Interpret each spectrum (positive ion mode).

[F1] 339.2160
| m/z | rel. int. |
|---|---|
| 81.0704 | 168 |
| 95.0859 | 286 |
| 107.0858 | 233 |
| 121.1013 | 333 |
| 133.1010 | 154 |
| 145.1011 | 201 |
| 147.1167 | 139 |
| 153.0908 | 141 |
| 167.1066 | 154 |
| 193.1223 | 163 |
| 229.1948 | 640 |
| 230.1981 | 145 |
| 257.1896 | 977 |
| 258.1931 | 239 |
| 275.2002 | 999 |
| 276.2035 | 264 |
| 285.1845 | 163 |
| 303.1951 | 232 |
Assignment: C19H31O5+; most likely C19H30O5 as [M+H]+. No structure assigned. Estimated probability 0.94. tR 4.1 min.
Peak assignments: 81.0704: C6H9+; 95.0859: C7H11+; 107.0858: C8H11+; 133.1010: C10H13+; 145.1011: C11H13+; 147.1167: C11H15+; 153.0908: C9H13O2+; 167.1066: C10H15O2+; 193.1223: C12H17O2+; 229.1948: C17H25+; 257.1896: C18H25O+ loss of CH6O4; 275.2002: C18H27O2+ loss of CH2O2 + H2O; 285.1845: C19H25O2+ loss of 3 H2O; 303.1951: C19H27O3+ loss of 2 H2O

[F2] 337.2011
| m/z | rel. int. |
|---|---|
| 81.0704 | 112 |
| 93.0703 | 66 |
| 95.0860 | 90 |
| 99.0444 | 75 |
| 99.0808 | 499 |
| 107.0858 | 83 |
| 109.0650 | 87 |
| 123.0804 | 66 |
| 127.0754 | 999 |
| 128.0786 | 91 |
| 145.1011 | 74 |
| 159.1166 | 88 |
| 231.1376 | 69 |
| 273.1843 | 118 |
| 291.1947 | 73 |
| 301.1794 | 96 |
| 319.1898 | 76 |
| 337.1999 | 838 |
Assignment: Ion formula probably C19H29O5+. Estimated probability 0.82. tR 3.9 min.
Peak assignments: 81.0704: C6H9+; 93.0703: C7H9+; 95.0860: C7H11+; 99.0444: C5H7O2+; 99.0808: C6H11O+; 107.0858: C8H11+; 109.0650: C7H9O+; 127.0754: C7H11O2+; 145.1011: C11H13+; 159.1166: C12H15+; 231.1376: C15H19O2+; 273.1843: C18H25O2+ loss of CH2O2 + H2O; 291.1947: C18H27O3+ loss of CH2O2; 301.1794: C19H25O3+ loss of 2 H2O; 319.1898: C19H27O4+ loss of H2O; 337.1999: C19H29O5+ precursor

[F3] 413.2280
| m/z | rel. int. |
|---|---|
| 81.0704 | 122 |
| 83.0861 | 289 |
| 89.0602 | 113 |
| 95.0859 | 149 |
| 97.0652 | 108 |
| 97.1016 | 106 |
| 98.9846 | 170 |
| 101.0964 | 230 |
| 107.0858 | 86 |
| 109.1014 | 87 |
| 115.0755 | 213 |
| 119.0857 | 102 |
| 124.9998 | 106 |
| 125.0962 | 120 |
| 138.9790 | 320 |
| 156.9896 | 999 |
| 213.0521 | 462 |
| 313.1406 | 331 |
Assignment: C18H38O8P+; most likely C18H37O8P as [M+H]+. No structure assigned. Estimated probability 0.92. tR 5.3 min.
Candidates for C18H37O8P [M+H]+, with the chance of each: CCCCOCCOP(=O)(OCCOCCCC)OCC(=O)OCCCC (in silico) (17%); something else (83%)
Peak assignments: 81.0704: C6H9+; 83.0861: C6H11+; 89.0602: C4H9O2+; 95.0859: C7H11+; 97.0652: C6H9O+; 97.1016: C7H13+; 98.9846: H4O4P+; 101.0964: C6H13O+; 107.0858: C8H11+; 109.1014: C8H13+; 115.0755: C6H11O2+; 119.0857: C9H11+; 124.9998: C2H6O4P+; 138.9790: C2H4O5P+; 156.9896: C2H6O6P+; 213.0521: C6H14O6P+; 313.1406: C12H26O7P+

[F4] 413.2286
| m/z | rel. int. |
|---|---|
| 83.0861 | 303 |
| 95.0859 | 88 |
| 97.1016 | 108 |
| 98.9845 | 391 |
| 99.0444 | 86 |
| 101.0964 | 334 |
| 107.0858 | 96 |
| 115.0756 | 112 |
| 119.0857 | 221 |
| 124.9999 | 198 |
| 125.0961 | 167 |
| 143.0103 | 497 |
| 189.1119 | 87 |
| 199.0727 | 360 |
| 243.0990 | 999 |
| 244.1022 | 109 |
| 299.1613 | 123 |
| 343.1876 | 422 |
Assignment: C18H38O8P+; most likely C18H37O8P as [M+H]+. No structure assigned. Estimated probability 0.91. tR 4.7 min.
Peak assignments: 83.0861: C6H11+; 95.0859: C7H11+; 97.1016: C7H13+; 98.9845: H4O4P+; 99.0444: C5H7O2+; 101.0964: C6H13O+; 107.0858: C8H11+; 115.0756: C6H11O2+; 119.0857: C9H11+; 124.9999: C2H6O4P+; 143.0103: C2H8O5P+; 189.1119: C9H17O4+; 199.0727: C6H16O5P+; 243.0990: C8H20O6P+; 299.1613: C12H28O6P+; 343.1876: C14H32O7P+ loss of C4H6O

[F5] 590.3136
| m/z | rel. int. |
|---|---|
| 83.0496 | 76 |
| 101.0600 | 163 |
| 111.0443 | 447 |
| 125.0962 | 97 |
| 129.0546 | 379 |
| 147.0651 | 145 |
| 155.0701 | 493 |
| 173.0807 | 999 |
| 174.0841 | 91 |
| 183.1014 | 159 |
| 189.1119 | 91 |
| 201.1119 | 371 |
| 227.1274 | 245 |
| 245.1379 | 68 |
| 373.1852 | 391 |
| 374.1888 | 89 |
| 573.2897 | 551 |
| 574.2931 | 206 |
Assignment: C28H48NO12+; most likely C28H44O12 as [M+NH4]+. No structure assigned. Estimated probability 0.96. tR 5.1 min.
Peak assignments: 83.0496: C5H7O+; 101.0600: C5H9O2+; 111.0443: C6H7O2+; 129.0546: C6H9O3+; 147.0651: C6H11O4+; 155.0701: C8H11O3+; 173.0807: C8H13O4+; 183.1014: C10H15O3+; 189.1119: C9H17O4+; 201.1119: C10H17O4+; 227.1274: C12H19O4+; 245.1379: C12H21O5+; 373.1852: C18H29O8+; 573.2897: C28H45O12+ loss of NH3

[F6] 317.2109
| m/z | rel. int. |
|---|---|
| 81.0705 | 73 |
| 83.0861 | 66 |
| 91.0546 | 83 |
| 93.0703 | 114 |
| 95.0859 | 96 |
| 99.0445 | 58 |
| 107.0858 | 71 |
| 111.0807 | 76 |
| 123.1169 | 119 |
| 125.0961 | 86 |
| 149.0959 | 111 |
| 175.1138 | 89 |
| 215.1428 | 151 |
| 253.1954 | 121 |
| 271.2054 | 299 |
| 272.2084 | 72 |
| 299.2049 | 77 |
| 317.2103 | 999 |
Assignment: Composition C20H29O3+; not identified further. Estimated probability 1.00. tR 4.2 min.
Peak assignments: 81.0705: C6H9+; 83.0861: C6H11+; 91.0546: C7H7+; 93.0703: C7H9+; 95.0859: C7H11+; 99.0445: C5H7O2+; 107.0858: C8H11+; 111.0807: C7H11O+; 123.1169: C9H15+; 149.0959: C10H13O+; 215.1428: C15H19O+; 253.1954: C19H25+ loss of CH2O2 + H2O; 271.2054: C19H27O+ loss of CH2O2; 317.2103: C20H29O3+ precursor

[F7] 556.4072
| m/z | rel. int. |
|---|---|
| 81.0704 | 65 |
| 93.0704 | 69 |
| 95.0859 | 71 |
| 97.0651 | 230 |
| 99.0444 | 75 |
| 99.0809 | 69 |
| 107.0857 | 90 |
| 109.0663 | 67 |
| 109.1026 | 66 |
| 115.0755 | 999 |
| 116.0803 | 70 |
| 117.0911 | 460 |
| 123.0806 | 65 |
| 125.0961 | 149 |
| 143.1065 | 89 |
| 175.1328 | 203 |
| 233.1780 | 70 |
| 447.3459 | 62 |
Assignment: C27H58NO10+; most likely C27H54O10 as [M+NH4]+. No structure assigned. Estimated probability 0.91. tR 4.4 min.
Peak assignments: 81.0704: C6H9+; 93.0704: C7H9+; 95.0859: C7H11+; 97.0651: C6H9O+; 99.0444: C5H7O2+; 99.0809: C6H11O+; 107.0857: C8H11+; 115.0755: C6H11O2+; 117.0911: C6H13O2+; 143.1065: C8H15O2+; 175.1328: C9H19O3+

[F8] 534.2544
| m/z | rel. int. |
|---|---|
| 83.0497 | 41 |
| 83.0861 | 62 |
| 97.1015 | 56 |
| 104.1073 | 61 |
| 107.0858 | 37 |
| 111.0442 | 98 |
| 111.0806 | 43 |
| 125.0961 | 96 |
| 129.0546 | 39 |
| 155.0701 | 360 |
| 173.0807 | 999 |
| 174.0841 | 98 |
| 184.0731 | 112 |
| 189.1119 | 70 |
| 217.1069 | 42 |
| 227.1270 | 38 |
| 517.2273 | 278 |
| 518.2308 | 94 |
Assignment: Composition C24H40NO12+; not identified further. Estimated probability 0.93. tR 4.6 min.
Peak assignments: 83.0497: C5H7O+; 83.0861: C6H11+; 97.1015: C7H13+; 111.0442: C6H7O2+; 111.0806: C7H11O+; 155.0701: C8H11O3+; 173.0807: C8H13O4+; 184.0731: C9H12O4+•; 189.1119: C9H17O4+; 217.1069: C10H17O5+; 517.2273: C24H37O12+ loss of NH3

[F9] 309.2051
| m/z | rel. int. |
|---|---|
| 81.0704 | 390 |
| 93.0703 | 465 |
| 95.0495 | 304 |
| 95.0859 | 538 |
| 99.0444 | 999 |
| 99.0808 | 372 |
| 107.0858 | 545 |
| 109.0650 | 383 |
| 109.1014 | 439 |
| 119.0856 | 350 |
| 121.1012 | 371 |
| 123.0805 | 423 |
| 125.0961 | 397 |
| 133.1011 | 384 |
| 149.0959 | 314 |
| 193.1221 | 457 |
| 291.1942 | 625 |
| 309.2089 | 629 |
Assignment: Unassigned. tR 4.3 min.

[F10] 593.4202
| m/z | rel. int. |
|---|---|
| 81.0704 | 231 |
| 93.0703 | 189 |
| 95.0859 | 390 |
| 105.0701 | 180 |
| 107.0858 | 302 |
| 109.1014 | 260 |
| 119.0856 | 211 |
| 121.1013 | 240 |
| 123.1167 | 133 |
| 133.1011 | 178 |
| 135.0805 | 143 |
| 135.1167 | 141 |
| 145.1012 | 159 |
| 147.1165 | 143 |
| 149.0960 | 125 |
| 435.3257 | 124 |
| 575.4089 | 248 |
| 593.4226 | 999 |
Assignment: Precursor ion composition C38H57O5+; no structure assigned. tR 5.6 min.
Peak assignments: 81.0704: C6H9+; 93.0703: C7H9+; 95.0859: C7H11+; 105.0701: C8H9+; 107.0858: C8H11+; 109.1014: C8H13+; 119.0856: C9H11+; 123.1167: C9H15+; 133.1011: C10H13+; 135.1167: C10H15+; 145.1012: C11H13+; 147.1165: C11H15+; 149.0960: C10H13O+; 435.3257: C30H43O2+; 575.4089: C38H55O4+ loss of H2O; 593.4226: C38H57O5+ precursor

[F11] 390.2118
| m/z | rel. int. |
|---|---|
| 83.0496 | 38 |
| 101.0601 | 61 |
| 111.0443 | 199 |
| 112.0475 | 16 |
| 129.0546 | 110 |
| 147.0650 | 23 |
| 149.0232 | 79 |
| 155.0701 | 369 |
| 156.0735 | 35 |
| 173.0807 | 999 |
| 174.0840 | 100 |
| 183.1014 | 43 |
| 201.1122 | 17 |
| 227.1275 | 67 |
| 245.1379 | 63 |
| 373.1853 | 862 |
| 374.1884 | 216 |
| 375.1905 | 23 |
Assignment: C18H32NO8+; most likely C18H28O8 as [M+NH4]+. No structure assigned. Estimated probability 0.99. tR 4.3 min.
Candidates for C18H28O8 [M+NH4]+, with the chance of each: O=C1CCCCC(=O)OCCOC(=O)CCCCC(=O)OCCCCO1 (in silico) (11%); something else (89%)
Peak assignments: 101.0601: C5H9O2+; 111.0443: C6H7O2+; 129.0546: C6H9O3+; 149.0232: C8H5O3+; 155.0701: C8H11O3+; 173.0807: C8H13O4+; 183.1014: C10H15O3+; 227.1275: C12H19O4+; 245.1379: C12H21O5+; 373.1853: C18H29O8+ loss of NH3

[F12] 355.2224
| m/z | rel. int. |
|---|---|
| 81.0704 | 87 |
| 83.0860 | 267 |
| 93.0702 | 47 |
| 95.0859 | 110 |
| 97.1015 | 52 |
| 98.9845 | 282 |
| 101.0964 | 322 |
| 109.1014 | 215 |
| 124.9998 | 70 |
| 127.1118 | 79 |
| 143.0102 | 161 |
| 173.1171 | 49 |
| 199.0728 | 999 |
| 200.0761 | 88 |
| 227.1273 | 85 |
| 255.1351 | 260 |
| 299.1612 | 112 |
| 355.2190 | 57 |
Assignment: C16H36O6P+; most likely C16H35O6P as [M+H]+. No structure assigned. Likely class: Organic phosphoric acids and derivatives. Estimated probability 0.96. tR 5.3 min.
Candidates for C16H35O6P [M+H]+, with the chance of each: CCCCOCCOP(=O)(OCCCC)OCCOCCCC (in silico) (22%); something else (78%)
Peak assignments: 81.0704: C6H9+; 83.0860: C6H11+; 93.0702: C7H9+; 95.0859: C7H11+; 97.1015: C7H13+; 98.9845: H4O4P+; 101.0964: C6H13O+; 109.1014: C8H13+; 124.9998: C2H6O4P+; 127.1118: C8H15O+; 143.0102: C2H8O5P+; 173.1171: C9H17O3+; 199.0728: C6H16O5P+; 255.1351: C10H24O5P+; 299.1612: C12H28O6P+ loss of C4H8

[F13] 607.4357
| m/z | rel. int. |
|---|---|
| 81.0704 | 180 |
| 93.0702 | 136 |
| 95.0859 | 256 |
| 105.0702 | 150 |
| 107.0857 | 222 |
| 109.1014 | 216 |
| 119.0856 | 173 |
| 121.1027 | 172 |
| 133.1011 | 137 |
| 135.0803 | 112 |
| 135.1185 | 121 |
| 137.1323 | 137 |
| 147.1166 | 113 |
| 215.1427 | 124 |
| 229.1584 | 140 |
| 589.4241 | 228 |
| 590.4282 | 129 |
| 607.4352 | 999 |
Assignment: Formula only (level 4): ion C39H59O5+; adduct uncertain. tR 5.7 min.
Peak assignments: 81.0704: C6H9+; 93.0702: C7H9+; 95.0859: C7H11+; 105.0702: C8H9+; 107.0857: C8H11+; 109.1014: C8H13+; 119.0856: C9H11+; 133.1011: C10H13+; 137.1323: C10H17+; 147.1166: C11H15+; 215.1427: C15H19O+; 229.1584: C16H21O+; 589.4241: C39H57O4+ loss of H2O; 607.4352: C39H59O5+ precursor

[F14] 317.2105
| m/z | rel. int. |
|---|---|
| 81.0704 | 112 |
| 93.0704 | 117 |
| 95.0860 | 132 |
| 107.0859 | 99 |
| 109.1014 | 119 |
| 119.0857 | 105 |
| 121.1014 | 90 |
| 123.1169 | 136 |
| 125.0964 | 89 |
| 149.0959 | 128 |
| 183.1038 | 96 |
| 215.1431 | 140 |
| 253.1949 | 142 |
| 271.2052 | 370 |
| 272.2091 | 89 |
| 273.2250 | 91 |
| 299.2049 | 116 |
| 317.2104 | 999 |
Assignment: Composition C20H29O3+; not identified further. Estimated probability 1.00. tR 4.5 min.
Peak assignments: 81.0704: C6H9+; 93.0704: C7H9+; 95.0860: C7H11+; 107.0859: C8H11+; 109.1014: C8H13+; 119.0857: C9H11+; 123.1169: C9H15+; 149.0959: C10H13O+; 215.1431: C15H19O+; 253.1949: C19H25+ loss of CH2O2 + H2O; 271.2052: C19H27O+ loss of CH2O2; 317.2104: C20H29O3+ precursor

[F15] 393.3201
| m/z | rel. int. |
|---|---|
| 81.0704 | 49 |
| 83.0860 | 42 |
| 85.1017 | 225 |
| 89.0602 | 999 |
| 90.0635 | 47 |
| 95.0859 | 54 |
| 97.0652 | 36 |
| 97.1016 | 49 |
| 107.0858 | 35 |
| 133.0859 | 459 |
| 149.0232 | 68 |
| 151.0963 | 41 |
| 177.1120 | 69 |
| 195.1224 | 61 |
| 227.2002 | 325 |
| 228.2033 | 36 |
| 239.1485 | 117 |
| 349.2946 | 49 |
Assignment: C21H45O6+; most likely C21H44O6 as [M+H]+. No structure assigned. Estimated probability 0.95. tR 5.4 min.
Candidates for C21H44O6 [M+H]+, with the chance of each: 2-[2-[2-[2-(2-undecoxyethoxy)ethoxy]ethoxy]ethoxy]ethanol, CCCCCCCCCCCOCCOCCOCCOCCOCCO (51%); CCCCCCCCC(C)COCCOCCOCCOCCOCCO (4%); CCCCCCCC(C)CCOCCOCCOCCOCCOCCO (3%); CCCCCCC(C)CCCOCCOCCOCCOCCOCCO (3%); something else (39%)
Peak assignments: 81.0704: C6H9+; 83.0860: C6H11+; 85.1017: C6H13+; 95.0859: C7H11+; 97.1016: C7H13+; 151.0963: C6H15O4+; 195.1224: C8H19O5+; 239.1485: C10H23O6+; 349.2946: C19H41O5+ loss of C2H4O

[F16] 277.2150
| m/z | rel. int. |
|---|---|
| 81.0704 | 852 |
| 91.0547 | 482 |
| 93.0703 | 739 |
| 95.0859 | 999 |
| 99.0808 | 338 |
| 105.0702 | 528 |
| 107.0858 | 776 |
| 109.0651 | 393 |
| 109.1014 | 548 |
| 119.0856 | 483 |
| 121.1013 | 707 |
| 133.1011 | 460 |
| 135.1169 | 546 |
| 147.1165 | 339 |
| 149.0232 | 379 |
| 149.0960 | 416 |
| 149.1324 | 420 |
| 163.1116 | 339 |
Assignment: C18H30O3, [M+H-H2O]+: FA 18:3;O or an isomer (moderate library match). Only the carbons, unsaturation and extra oxygens of the chain are known. tR 4.8 min.
Peak assignments: 81.0704: C6H9+; 91.0547: C7H7+; 93.0703: C7H9+; 95.0859: C7H11+; 99.0808: C6H11O+; 105.0702: C8H9+; 107.0858: C8H11+; 109.0651: C7H9O+; 109.1014: C8H13+; 119.0856: C9H11+; 133.1011: C10H13+; 135.1169: C10H15+; 147.1165: C11H15+; 149.1324: C11H17+; 163.1116: C11H15O+

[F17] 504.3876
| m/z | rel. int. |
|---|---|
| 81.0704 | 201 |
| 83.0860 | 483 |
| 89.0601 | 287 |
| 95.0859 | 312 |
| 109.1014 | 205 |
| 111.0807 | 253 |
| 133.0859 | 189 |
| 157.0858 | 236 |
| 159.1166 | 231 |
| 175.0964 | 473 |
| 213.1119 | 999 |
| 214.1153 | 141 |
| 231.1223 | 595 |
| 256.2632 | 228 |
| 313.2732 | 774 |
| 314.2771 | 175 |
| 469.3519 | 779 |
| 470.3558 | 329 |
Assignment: Composition C27H54NO7+; not identified further. Likely class: Glycerolipids. Estimated probability 1.00. tR 5.8 min.
Peak assignments: 81.0704: C6H9+; 83.0860: C6H11+; 95.0859: C7H11+; 109.1014: C8H13+; 111.0807: C7H11O+; 157.0858: C8H13O3+; 159.1166: C12H15+; 175.0964: C8H15O4+; 213.1119: C11H17O4+; 231.1223: C11H19O5+; 256.2632: C16H34NO+; 313.2732: C19H37O3+; 469.3519: C27H49O6+ loss of H2O + NH3

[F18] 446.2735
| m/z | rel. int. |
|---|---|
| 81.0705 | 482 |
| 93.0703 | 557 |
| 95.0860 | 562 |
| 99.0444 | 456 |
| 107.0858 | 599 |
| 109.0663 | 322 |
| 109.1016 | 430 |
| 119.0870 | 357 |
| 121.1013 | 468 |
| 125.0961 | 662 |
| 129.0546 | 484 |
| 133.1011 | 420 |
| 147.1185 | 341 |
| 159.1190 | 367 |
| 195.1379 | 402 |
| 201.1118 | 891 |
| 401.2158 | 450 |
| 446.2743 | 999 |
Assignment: Composition C22H40NO8+; not identified further. Estimated probability 0.91. tR 4.7 min.
Peak assignments: 81.0705: C6H9+; 93.0703: C7H9+; 95.0860: C7H11+; 99.0444: C5H7O2+; 107.0858: C8H11+; 109.1016: C8H13+; 129.0546: C6H9O3+; 133.1011: C10H13+; 195.1379: C12H19O2+; 201.1118: C10H17O4+; 401.2158: C20H33O8+ loss of C2H7N; 446.2743: C22H40NO8+ precursor

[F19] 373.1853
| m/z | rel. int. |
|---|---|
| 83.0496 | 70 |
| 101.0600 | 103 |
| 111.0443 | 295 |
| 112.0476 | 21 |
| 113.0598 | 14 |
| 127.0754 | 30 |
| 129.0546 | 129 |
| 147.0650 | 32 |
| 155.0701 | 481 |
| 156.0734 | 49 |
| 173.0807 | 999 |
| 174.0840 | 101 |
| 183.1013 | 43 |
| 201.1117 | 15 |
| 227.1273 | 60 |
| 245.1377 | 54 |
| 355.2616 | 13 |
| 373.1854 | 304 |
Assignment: Composition C18H29O8+; not identified further. Estimated probability 0.92. tR 4.3 min.
Peak assignments: 83.0496: C5H7O+; 101.0600: C5H9O2+; 111.0443: C6H7O2+; 129.0546: C6H9O3+; 155.0701: C8H11O3+; 173.0807: C8H13O4+; 183.1013: C10H15O3+; 227.1273: C12H19O4+; 245.1377: C12H21O5+; 373.1854: C18H29O8+ precursor

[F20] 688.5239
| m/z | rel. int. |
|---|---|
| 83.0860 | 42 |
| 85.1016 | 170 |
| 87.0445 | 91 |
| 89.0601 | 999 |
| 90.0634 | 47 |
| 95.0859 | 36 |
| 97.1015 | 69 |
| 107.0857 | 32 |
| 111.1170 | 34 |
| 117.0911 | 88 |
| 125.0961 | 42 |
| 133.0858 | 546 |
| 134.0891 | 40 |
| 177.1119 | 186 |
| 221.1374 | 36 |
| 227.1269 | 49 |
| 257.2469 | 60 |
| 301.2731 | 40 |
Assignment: C34H74NO12+; most likely C34H70O12 as [M+NH4]+. No structure assigned. Estimated probability 0.96. tR 5.5 min.
Candidates for C34H70O12 [M+NH4]+, with the chance of each: CCCCCCCCCCCCOCCOCCOCCOCCOCCOCCOCCOCCOCCOCCOCCO (46%); CCCCCCCCCCOCC(C)OCC(C)OCCOCCOCCOCCOCCOCCOCCOCCOCCO (in silico) (6%); something else (48%)
Peak assignments: 83.0860: C6H11+; 85.1016: C6H13+; 87.0445: C4H7O2+; 89.0601: C4H9O2+; 97.1015: C7H13+; 117.0911: C6H13O2+; 133.0858: C6H13O3+; 177.1119: C8H17O4+; 227.1269: C12H19O4+; 257.2469: C16H33O2+; 301.2731: C18H37O3+

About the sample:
Listed for the study as a whole: Homo sapiens, environmental samples
Acquired on: Orbitrap (Q-Exactive)
Preparation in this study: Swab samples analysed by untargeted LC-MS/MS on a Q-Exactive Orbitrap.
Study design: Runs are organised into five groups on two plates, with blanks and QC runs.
Material: swab
